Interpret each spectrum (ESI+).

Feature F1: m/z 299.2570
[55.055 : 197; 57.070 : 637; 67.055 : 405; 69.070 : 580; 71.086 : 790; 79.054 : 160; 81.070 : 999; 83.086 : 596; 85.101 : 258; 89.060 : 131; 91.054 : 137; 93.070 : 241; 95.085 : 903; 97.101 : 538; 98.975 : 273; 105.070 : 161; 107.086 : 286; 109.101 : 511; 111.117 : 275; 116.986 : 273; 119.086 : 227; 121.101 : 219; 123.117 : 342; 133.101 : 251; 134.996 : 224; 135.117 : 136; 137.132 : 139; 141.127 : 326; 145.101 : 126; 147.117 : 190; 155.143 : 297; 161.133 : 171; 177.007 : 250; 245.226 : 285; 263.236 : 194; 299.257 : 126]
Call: Composition C18H35O3+; not identified further. Likely class: Fatty Acyls. Estimated probability 1.00. RT = 5.9 min.
Peak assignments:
  55.055 = C4H7+
  57.070 = C4H9+
  67.055 = C5H7+
  69.070 = C5H9+
  71.086 = C5H11+
  79.054 = C6H7+
  81.070 = C6H9+
  83.086 = C6H11+
  85.101 = C6H13+
  91.054 = C7H7+
  93.070 = C7H9+
  95.085 = C7H11+
  97.101 = C7H13+
  105.070 = C8H9+ (loss of C10H26O3)
  107.086 = C8H11+ (loss of C10H24O3)
  109.101 = C8H13+ (loss of C10H22O3)
  111.117 = C8H15+ (loss of C10H20O3)
  119.086 = C9H11+ (loss of C9H24O3)
  121.101 = C9H13+ (loss of C9H22O3)
  123.117 = C9H15+ (loss of C9H20O3)
  135.117 = C10H15+ (loss of C8H20O3)
  137.132 = C10H17+ (loss of C8H18O3)
  141.127 = C9H17O+ (loss of C9H18O2)
  145.101 = C11H13+ (loss of C7H22O3)
  147.117 = C11H15+ (loss of C7H20O3)
  155.143 = C10H19O+ (loss of C8H16O2)
  161.133 = C12H17+ (loss of C6H18O3)
  245.226 = C18H29+ (loss of 3 H2O)
  263.236 = C18H31O+ (loss of 2 H2O)
  299.257 = C18H35O3+ precursor

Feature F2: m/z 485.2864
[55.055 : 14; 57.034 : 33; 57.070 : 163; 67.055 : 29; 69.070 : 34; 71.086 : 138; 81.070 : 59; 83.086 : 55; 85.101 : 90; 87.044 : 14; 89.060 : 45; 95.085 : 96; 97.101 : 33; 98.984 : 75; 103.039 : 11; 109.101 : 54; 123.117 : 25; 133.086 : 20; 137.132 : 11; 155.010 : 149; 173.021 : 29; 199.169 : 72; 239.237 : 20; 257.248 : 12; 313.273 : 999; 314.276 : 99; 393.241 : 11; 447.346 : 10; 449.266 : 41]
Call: Level 3: C22H45O9P | [M+H]+ | LPG 16:0 or isomer. Branching and the place of the chain on the backbone are not determined. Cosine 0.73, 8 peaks. RT = 6.0 min.
Peak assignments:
  109.101 = C8H13+
  155.010 = C3H8O5P+
  173.021 = C3H10O6P+
  239.237 = C16H31O+
  257.248 = C16H33O2+
  313.273 = C19H37O3+ (loss of C3H9O6P)
  393.241 = C19H38O6P+ (loss of C3H8O3)
  449.266 = C22H42O7P+ (loss of 2 H2O)

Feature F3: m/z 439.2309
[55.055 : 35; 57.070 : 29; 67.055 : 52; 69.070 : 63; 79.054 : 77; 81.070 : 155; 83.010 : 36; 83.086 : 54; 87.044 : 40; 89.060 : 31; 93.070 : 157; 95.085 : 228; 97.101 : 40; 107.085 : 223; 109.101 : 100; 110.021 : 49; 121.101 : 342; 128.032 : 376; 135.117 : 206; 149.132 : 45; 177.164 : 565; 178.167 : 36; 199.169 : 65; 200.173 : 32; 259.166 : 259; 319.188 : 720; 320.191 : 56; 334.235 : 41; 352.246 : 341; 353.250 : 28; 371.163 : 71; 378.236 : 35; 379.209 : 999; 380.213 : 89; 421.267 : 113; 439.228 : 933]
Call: Ion C21H36NaO8+, likely [M+Na]+ of C21H36O8; structure open. Likely class: Carboxylic acids and derivatives. Estimated probability 0.97. RT = 6.0 min.
Peak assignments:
  67.055 = C5H7+
  69.070 = C5H9+
  79.054 = C6H7+
  81.070 = C6H9+
  83.086 = C6H11+
  87.044 = C4H7O2+
  93.070 = C7H9+
  95.085 = C7H11+
  107.085 = C8H11+
  109.101 = C8H13+
  121.101 = C9H13+
  135.117 = C10H15+
  149.132 = C11H17+
  177.164 = C13H21+
  199.169 = C12H23O2+
  259.166 = C15H24NaO2+ (loss of C6H12O6)
  319.188 = C17H28NaO4+ (loss of C4H8O4)
  379.209 = C19H32NaO6+ (loss of C2H4O2)
  439.228 = C21H36NaO8+ precursor

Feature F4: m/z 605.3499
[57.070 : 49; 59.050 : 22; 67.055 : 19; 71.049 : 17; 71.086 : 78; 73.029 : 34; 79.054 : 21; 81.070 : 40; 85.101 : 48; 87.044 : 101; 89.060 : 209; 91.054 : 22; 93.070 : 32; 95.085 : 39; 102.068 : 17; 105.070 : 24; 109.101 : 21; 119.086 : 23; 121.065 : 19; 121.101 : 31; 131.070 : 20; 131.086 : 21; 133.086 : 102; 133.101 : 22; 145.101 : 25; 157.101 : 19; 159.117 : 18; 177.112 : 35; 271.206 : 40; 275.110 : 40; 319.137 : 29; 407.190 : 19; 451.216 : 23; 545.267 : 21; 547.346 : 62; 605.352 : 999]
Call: Ion C28H54NaO12+, likely [M+Na]+ of C28H54O12; structure open. Estimated probability 0.93. RT = 6.0 min.
Peak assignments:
  57.070 = C4H9+
  59.050 = C3H7O+
  67.055 = C5H7+
  71.049 = C4H7O+
  71.086 = C5H11+
  73.029 = C3H5O2+
  79.054 = C6H7+
  81.070 = C6H9+
  85.101 = C6H13+
  87.044 = C4H7O2+
  89.060 = C4H9O2+
  91.054 = C7H7+
  93.070 = C7H9+
  95.085 = C7H11+
  105.070 = C8H9+
  109.101 = C8H13+
  119.086 = C9H11+
  121.065 = C8H9O+
  121.101 = C9H13+
  131.070 = C6H11O3+
  131.086 = C10H11+
  145.101 = C11H13+
  157.101 = C12H13+
  159.117 = C12H15+
  177.112 = C8H17O4+
  271.206 = C19H27O+
  275.110 = C10H20NaO7+
  319.137 = C12H24NaO8+
  605.352 = C28H54NaO12+ precursor
Ranked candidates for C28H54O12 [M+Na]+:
  0.43 CCCCCCCCCC(=O)OCCOCCOCCOCCOCCOCCOCCOCCOCC(=O)O
  0.57 other

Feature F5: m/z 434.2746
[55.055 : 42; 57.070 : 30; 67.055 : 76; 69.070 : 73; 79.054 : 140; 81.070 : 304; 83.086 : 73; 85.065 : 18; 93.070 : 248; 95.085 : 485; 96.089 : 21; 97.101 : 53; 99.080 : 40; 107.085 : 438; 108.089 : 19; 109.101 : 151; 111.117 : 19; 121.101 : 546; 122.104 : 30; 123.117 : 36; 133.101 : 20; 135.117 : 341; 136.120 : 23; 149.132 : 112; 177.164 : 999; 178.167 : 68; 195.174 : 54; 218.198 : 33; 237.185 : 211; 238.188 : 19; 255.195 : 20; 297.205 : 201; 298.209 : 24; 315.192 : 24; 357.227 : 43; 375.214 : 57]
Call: Ion C21H40NO8+, likely [M+NH4]+ of C21H36O8; structure open. Likely class: Carboxylic acids and derivatives. Estimated probability 1.00. RT = 6.0 min.
Peak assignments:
  55.055 = C4H7+
  67.055 = C5H7+
  69.070 = C5H9+
  79.054 = C6H7+
  81.070 = C6H9+
  83.086 = C6H11+
  93.070 = C7H9+
  95.085 = C7H11+
  97.101 = C7H13+
  99.080 = C6H11O+
  107.085 = C8H11+
  109.101 = C8H13+
  121.101 = C9H13+
  135.117 = C10H15+
  149.132 = C11H17+
  177.164 = C13H21+
  195.174 = C13H23O+
  237.185 = C15H25O2+ (loss of C6H15NO6)
  297.205 = C17H29O4+ (loss of C4H11NO4)
  357.227 = C19H33O6+ (loss of C2H7NO2)

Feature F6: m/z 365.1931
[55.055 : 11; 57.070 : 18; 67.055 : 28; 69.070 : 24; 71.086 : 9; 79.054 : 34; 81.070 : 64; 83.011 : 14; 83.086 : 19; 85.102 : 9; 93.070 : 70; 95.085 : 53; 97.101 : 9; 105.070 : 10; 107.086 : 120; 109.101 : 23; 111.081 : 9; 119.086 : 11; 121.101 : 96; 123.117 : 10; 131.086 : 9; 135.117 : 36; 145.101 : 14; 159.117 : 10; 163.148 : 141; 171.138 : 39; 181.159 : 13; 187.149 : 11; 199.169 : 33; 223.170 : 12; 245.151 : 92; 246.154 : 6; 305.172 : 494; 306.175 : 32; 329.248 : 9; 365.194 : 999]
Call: Ion C18H30NaO6+, likely [M+Na]+ of C18H30O6; structure open. Estimated probability 0.99. RT = 6.0 min.
Peak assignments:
  67.055 = C5H7+
  69.070 = C5H9+
  79.054 = C6H7+
  81.070 = C6H9+
  93.070 = C7H9+
  95.085 = C7H11+
  107.086 = C8H11+
  109.101 = C8H13+
  121.101 = C9H13+
  135.117 = C10H15+
  163.148 = C12H19+
  171.138 = C10H19O2+ (loss of C8H11NaO4)
  199.169 = C12H23O2+ (loss of C6H7NaO4)
  245.151 = C14H22NaO2+ (loss of C4H8O4)
  305.172 = C16H26NaO4+ (loss of C2H4O2)
  365.194 = C18H30NaO6+ precursor
Ranked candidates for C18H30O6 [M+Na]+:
  0.20 (5,9-diacetyloxycyclododecyl) acetate, CC(=O)OC1CCCC(OC(C)=O)CCCC(OC(C)=O)CCC1
  0.05 (1,1-diacetyloxy-2-ethenyldecyl) acetate, C=CC(CCCCCCCC)C(OC(C)=O)(OC(C)=O)OC(C)=O
  0.75 other

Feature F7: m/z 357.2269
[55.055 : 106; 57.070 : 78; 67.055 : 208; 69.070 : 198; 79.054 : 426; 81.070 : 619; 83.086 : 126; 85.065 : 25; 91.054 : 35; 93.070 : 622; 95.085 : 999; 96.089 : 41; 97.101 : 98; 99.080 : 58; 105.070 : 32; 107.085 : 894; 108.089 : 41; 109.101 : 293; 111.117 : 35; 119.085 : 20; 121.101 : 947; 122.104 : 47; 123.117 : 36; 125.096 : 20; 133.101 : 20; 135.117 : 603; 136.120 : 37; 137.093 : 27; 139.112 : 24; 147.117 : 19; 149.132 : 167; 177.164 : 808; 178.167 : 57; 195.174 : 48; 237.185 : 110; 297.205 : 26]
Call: Ion C19H33O6+, likely [M+H]+ of C19H32O6; structure open. Estimated probability 0.98. RT = 6.0 min.
Peak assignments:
  55.055 = C4H7+
  57.070 = C4H9+
  67.055 = C5H7+
  69.070 = C5H9+
  79.054 = C6H7+
  81.070 = C6H9+
  83.086 = C6H11+
  93.070 = C7H9+
  95.085 = C7H11+
  97.101 = C7H13+
  99.080 = C6H11O+
  107.085 = C8H11+
  109.101 = C8H13+
  121.101 = C9H13+
  135.117 = C10H15+
  149.132 = C11H17+
  177.164 = C13H21+ (loss of C6H12O6)
  195.174 = C13H23O+ (loss of C6H10O5)
  237.185 = C15H25O2+ (loss of C4H8O4)

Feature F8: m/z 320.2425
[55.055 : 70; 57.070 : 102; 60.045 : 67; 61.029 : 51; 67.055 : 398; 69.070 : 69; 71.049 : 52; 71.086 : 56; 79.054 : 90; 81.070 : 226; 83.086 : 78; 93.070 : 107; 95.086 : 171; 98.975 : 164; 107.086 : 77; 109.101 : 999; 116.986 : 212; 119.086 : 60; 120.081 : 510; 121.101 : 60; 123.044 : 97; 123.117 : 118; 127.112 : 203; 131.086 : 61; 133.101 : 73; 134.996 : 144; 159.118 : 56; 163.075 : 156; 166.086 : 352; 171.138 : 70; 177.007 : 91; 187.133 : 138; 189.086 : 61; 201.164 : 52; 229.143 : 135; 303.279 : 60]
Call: Composition C16H34NO5+; not identified further. Estimated probability 0.97. RT = 6.0 min.
Peak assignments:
  55.055 = C4H7+
  57.070 = C4H9+
  61.029 = C2H5O2+
  67.055 = C5H7+
  69.070 = C5H9+
  71.049 = C4H7O+
  71.086 = C5H11+
  79.054 = C6H7+
  81.070 = C6H9+
  83.086 = C6H11+
  93.070 = C7H9+
  95.086 = C7H11+
  107.086 = C8H11+
  109.101 = C8H13+
  119.086 = C9H11+
  121.101 = C9H13+ (loss of C7H21NO5)
  123.044 = C7H7O2+ (loss of C9H27NO3)
  123.117 = C9H15+ (loss of C7H19NO5)
  127.112 = C8H15O+ (loss of C8H19NO4)
  131.086 = C10H11+ (loss of C6H23NO5)
  159.118 = C12H15+ (loss of C4H19NO5)
  163.075 = C10H11O2+ (loss of C6H23NO3)
  166.086 = C9H12NO2+ (loss of C7H22O3)
  171.138 = C10H19O2+ (loss of C6H15NO3)
  187.133 = C10H19O3+ (loss of C6H15NO2)
  201.164 = C15H21+ (loss of CH13NO5)

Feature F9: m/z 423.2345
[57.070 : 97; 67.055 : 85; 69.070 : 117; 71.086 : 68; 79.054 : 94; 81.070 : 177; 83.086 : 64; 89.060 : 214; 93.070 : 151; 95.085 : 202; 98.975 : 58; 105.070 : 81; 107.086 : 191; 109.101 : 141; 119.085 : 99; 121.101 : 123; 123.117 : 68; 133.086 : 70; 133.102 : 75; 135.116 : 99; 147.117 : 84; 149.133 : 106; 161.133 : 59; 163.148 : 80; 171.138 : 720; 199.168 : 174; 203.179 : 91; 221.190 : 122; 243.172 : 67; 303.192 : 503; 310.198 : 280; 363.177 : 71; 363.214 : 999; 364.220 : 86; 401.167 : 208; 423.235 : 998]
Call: Ion C21H36NaO7+, likely [M+Na]+ of C21H36O7; structure open. Estimated probability 0.98. RT = 6.0 min.
Peak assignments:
  57.070 = C4H9+
  67.055 = C5H7+
  69.070 = C5H9+
  71.086 = C5H11+
  79.054 = C6H7+
  81.070 = C6H9+
  83.086 = C6H11+
  89.060 = C4H9O2+
  93.070 = C7H9+
  95.085 = C7H11+
  105.070 = C8H9+
  107.086 = C8H11+
  109.101 = C8H13+
  119.085 = C9H11+
  121.101 = C9H13+
  123.117 = C9H15+
  135.116 = C10H15+
  147.117 = C11H15+
  149.133 = C11H17+
  161.133 = C12H17+
  163.148 = C12H19+
  171.138 = C10H19O2+
  199.168 = C12H23O2+
  203.179 = C15H23+
  221.190 = C15H25O+
  243.172 = C15H24NaO+ (loss of C6H12O6)
  303.192 = C17H28NaO3+ (loss of C4H8O4)
  363.177 = C18H28NaO6+ (loss of C3H8O)
  363.214 = C19H32NaO5+ (loss of C2H4O2)
  423.235 = C21H36NaO7+ precursor

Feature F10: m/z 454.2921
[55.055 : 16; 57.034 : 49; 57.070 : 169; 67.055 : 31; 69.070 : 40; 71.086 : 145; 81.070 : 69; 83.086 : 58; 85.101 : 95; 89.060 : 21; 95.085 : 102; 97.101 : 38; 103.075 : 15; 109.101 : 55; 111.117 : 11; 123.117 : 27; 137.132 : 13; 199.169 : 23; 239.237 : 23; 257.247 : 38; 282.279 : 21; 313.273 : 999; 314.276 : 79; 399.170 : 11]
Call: [M+H]+ of LPE 16:0, C21H44NO7P (rule-based lipid annotation). The spectrum gives chain length, not branching or attachment site. RT = 6.1 min.
Peak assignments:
  57.034 = C3H5O+
  57.070 = C4H9+
  71.086 = C5H11+
  81.070 = C6H9+
  83.086 = C6H11+
  85.101 = C6H13+
  95.085 = C7H11+
  109.101 = C8H13+
  313.273 = C19H37O3+ (loss of C2H8NO4P)

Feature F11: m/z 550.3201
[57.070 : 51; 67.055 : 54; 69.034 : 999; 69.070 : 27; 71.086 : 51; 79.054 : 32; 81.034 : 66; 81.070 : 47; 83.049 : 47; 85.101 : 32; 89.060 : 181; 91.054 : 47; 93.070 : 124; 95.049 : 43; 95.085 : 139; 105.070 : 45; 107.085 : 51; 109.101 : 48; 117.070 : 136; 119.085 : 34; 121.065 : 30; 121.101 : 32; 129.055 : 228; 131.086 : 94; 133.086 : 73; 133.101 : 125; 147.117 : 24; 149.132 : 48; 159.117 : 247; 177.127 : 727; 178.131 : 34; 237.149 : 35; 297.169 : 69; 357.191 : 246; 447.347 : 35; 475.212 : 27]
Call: Ion C26H48NO11+, likely [M+NH4]+ of C26H44O11; structure open. Estimated probability 0.94. RT = 6.1 min.
Peak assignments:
  57.070 = C4H9+
  67.055 = C5H7+
  69.034 = C4H5O+
  71.086 = C5H11+
  81.034 = C5H5O+
  81.070 = C6H9+
  83.049 = C5H7O+
  89.060 = C4H9O2+
  91.054 = C7H7+
  93.070 = C7H9+
  95.049 = C6H7O+
  95.085 = C7H11+
  105.070 = C8H9+
  107.085 = C8H11+
  109.101 = C8H13+
  117.070 = C9H9+
  129.055 = C6H9O3+
  131.086 = C10H11+
  149.132 = C11H17+
  159.117 = C12H15+
  177.127 = C12H17O+
  297.169 = C16H25O5+
  357.191 = C18H29O7+ (loss of C8H19NO4)

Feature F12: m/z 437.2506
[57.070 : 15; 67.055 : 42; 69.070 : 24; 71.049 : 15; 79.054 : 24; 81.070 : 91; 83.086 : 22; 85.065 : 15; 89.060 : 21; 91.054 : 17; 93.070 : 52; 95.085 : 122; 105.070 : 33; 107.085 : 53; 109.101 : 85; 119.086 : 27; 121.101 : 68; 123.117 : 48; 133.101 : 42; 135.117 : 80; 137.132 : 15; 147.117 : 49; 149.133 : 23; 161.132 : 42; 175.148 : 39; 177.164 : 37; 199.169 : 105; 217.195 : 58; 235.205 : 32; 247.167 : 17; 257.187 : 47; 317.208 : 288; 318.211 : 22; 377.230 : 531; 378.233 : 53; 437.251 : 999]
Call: Ion C22H38NaO7+, likely [M+Na]+ of C22H38O7; structure open. Estimated probability 0.97. RT = 6.1 min.
Peak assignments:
  67.055 = C5H7+
  69.070 = C5H9+
  79.054 = C6H7+
  81.070 = C6H9+
  83.086 = C6H11+
  93.070 = C7H9+
  95.085 = C7H11+
  105.070 = C8H9+
  107.085 = C8H11+
  109.101 = C8H13+
  119.086 = C9H11+
  121.101 = C9H13+
  123.117 = C9H15+
  135.117 = C10H15+
  147.117 = C11H15+
  149.133 = C11H17+
  161.132 = C12H17+
  175.148 = C13H19+
  177.164 = C13H21+
  199.169 = C12H23O2+
  217.195 = C16H25+
  235.205 = C16H27O+
  257.187 = C16H26NaO+ (loss of C6H12O6)
  317.208 = C18H30NaO3+ (loss of C4H8O4)
  377.230 = C20H34NaO5+ (loss of C2H4O2)
  437.251 = C22H38NaO7+ precursor

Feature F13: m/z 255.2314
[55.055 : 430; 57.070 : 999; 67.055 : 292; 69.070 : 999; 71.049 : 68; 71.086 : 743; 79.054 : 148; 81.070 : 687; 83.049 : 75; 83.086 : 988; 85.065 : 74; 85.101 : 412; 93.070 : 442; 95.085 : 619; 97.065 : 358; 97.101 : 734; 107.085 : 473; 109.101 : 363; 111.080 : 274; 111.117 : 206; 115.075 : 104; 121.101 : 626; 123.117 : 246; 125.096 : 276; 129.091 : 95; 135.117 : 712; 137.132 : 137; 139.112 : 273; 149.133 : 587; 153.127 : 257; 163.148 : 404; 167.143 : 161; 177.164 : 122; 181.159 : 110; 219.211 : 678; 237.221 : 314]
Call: Composition C16H31O2+; not identified further. Estimated probability 1.00. RT = 6.1 min.
Peak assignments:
  55.055 = C4H7+
  57.070 = C4H9+ (loss of C12H22O2)
  67.055 = C5H7+ (loss of C11H24O2)
  69.070 = C5H9+ (loss of C11H22O2)
  71.049 = C4H7O+ (loss of C12H24O)
  71.086 = C5H11+ (loss of C11H20O2)
  79.054 = C6H7+ (loss of C10H24O2)
  81.070 = C6H9+ (loss of C10H22O2)
  83.049 = C5H7O+ (loss of C11H24O)
  83.086 = C6H11+ (loss of C10H20O2)
  85.065 = C5H9O+ (loss of C11H22O)
  85.101 = C6H13+ (loss of C10H18O2)
  93.070 = C7H9+ (loss of C9H22O2)
  95.085 = C7H11+ (loss of C9H20O2)
  97.065 = C6H9O+ (loss of C10H22O)
  97.101 = C7H13+ (loss of C9H18O2)
  107.085 = C8H11+ (loss of C8H20O2)
  109.101 = C8H13+ (loss of C8H18O2)
  111.080 = C7H11O+ (loss of C9H20O)
  111.117 = C8H15+ (loss of C8H16O2)
  115.075 = C6H11O2+ (loss of C10H20)
  121.101 = C9H13+ (loss of C7H18O2)
  123.117 = C9H15+ (loss of C7H16O2)
  125.096 = C8H13O+ (loss of C8H18O)
  129.091 = C7H13O2+ (loss of C9H18)
  135.117 = C10H15+ (loss of C6H16O2)
  137.132 = C10H17+ (loss of C6H14O2)
  139.112 = C9H15O+ (loss of C7H16O)
  153.127 = C10H17O+ (loss of C6H14O)
  167.143 = C11H19O+ (loss of C5H12O)
  177.164 = C13H21+ (loss of C3H10O2)
  181.159 = C12H21O+ (loss of C4H10O)
  219.211 = C16H27+ (loss of 2 H2O)
  237.221 = C16H29O+ (loss of H2O)

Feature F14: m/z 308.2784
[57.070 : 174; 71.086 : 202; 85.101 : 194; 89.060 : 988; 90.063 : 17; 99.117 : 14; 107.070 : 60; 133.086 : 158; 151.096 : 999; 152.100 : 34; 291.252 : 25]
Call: Ion C16H38NO4+, likely [M+NH4]+ of C16H34O4; structure open. Likely class: Organooxygen compounds. Estimated probability 0.97. RT = 6.2 min.
Peak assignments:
  57.070 = C4H9+
  71.086 = C5H11+
  85.101 = C6H13+
  107.070 = C4H11O3+
  151.096 = C6H15O4+ (loss of C10H23N)
Ranked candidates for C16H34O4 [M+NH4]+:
  0.49 2-[2-(2-decoxyethoxy)ethoxy]ethanol, CCCCCCCCCCOCCOCCOCCO
  0.14 2-[2-[2-(8-methylnonoxy)ethoxy]ethoxy]ethanol, CC(C)CCCCCCCOCCOCCOCCO
  0.06 2-[2-[2-(3-methylnonoxy)ethoxy]ethoxy]ethanol, CCCCCCC(C)CCOCCOCCOCCO
  0.04 2-[2-[2-(7-methylnonoxy)ethoxy]ethoxy]ethanol, CCC(C)CCCCCCOCCOCCOCCO
  0.27 other

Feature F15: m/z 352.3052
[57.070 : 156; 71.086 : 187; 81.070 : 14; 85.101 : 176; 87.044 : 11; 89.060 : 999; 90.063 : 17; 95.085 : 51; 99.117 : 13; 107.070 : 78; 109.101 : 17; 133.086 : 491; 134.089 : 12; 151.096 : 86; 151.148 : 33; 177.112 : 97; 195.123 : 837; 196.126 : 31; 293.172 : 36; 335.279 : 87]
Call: Ion C18H42NO5+, likely [M+NH4]+ of C18H38O5; structure open. Estimated probability 0.96. RT = 6.2 min.
Peak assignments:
  57.070 = C4H9+
  71.086 = C5H11+
  85.101 = C6H13+
  95.085 = C7H11+
  107.070 = C4H11O3+
  151.096 = C6H15O4+
  195.123 = C8H19O5+ (loss of C10H23N)
  335.279 = C18H39O5+ (loss of NH3)
Ranked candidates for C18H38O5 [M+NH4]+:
  0.37 2-[2-[2-(2-decoxyethoxy)ethoxy]ethoxy]ethanol, CCCCCCCCCCOCCOCCOCCOCCO
  0.05 2-[2-[2-[2-(8-methylnonoxy)ethoxy]ethoxy]ethoxy]ethanol, CC(C)CCCCCCCOCCOCCOCCOCCO
  0.58 other

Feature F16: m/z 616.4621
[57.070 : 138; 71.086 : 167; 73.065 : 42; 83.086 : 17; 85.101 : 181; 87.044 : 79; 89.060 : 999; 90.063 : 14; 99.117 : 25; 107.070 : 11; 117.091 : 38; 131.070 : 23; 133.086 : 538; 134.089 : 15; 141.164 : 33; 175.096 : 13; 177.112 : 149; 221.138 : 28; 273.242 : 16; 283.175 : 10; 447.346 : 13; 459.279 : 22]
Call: Level 3: related to the [M+NH4]+ ion of Polidocanol, CCCCCCCCCCCCOCCOCCOCCOCCOCCOCCOCCOCCOCCO, with +O (+15.9949 Da). (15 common, 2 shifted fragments) Likely C30H62O11, observed as [M+NH4]+. Suggests an extra oxygen (hydroxylated or oxidized form). The formula is firmer than the structure. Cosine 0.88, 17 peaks. RT = 6.2 min.
Peak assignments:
  57.070 = C4H9+
  71.086 = C5H11+
  73.065 = C4H9O+
  83.086 = C6H11+
  85.101 = C6H13+
  87.044 = C4H7O2+
  89.060 = C4H9O2+
  99.117 = C7H15+
  107.070 = C4H11O3+
  117.091 = C6H13O2+
  131.070 = C6H11O3+
  175.096 = C8H15O4+
  177.112 = C8H17O4+
  221.138 = C10H21O5+
  273.242 = C16H33O3+
  283.175 = C12H27O7+

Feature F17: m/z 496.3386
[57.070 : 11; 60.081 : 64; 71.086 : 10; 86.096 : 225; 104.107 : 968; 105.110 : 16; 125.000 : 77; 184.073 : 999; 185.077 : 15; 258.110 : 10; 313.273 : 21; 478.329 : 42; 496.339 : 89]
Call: Fragments are those of a lysophosphatidylcholine. Mass fits LPC 16:0, C24H50NO7P, as [M+H]+. Branching and the place of the chain on the backbone are not determined. RT = 6.2 min.
Peak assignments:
  60.081 = C3H10N+
  86.096 = C5H12N+
  104.107 = C5H14NO+
  125.000 = C2H6O4P+
  184.073 = C5H15NO4P+
  478.329 = C24H49NO6P+ (loss of H2O)
  496.339 = C24H51NO7P+ precursor

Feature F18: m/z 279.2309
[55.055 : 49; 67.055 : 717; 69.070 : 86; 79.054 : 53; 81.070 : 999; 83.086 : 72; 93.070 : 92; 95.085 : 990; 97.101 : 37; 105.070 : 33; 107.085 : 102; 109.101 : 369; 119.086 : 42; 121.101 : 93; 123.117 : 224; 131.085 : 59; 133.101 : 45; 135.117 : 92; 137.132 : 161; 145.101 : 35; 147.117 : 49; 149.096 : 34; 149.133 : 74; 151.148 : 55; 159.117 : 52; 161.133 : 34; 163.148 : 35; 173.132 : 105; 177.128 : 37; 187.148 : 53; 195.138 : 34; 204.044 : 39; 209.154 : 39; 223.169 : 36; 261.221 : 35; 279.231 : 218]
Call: Composition C18H31O2+; not identified further. Estimated probability 1.00. RT = 6.2 min.
Peak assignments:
  55.055 = C4H7+
  67.055 = C5H7+
  69.070 = C5H9+
  79.054 = C6H7+
  81.070 = C6H9+ (loss of C12H22O2)
  83.086 = C6H11+ (loss of C12H20O2)
  93.070 = C7H9+ (loss of C11H22O2)
  95.085 = C7H11+ (loss of C11H20O2)
  107.085 = C8H11+ (loss of C10H20O2)
  109.101 = C8H13+ (loss of C10H18O2)
  119.086 = C9H11+ (loss of C9H20O2)
  121.101 = C9H13+ (loss of C9H18O2)
  123.117 = C9H15+ (loss of C9H16O2)
  131.085 = C10H11+ (loss of C8H20O2)
  135.117 = C10H15+ (loss of C8H16O2)
  137.132 = C10H17+ (loss of C8H14O2)
  147.117 = C11H15+ (loss of C7H16O2)
  149.133 = C11H17+ (loss of C7H14O2)
  151.148 = C11H19+ (loss of C7H12O2)
  279.231 = C18H31O2+ precursor

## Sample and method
Organism: Homo sapiens
MS platform: Q Exactive
Study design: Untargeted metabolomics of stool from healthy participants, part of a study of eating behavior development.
Material: stool
Extract: ethanol-water (9:1)
Method: C18 RP-UHPLC, Q Exactive, positive mode
Clinical group: healthy
Project: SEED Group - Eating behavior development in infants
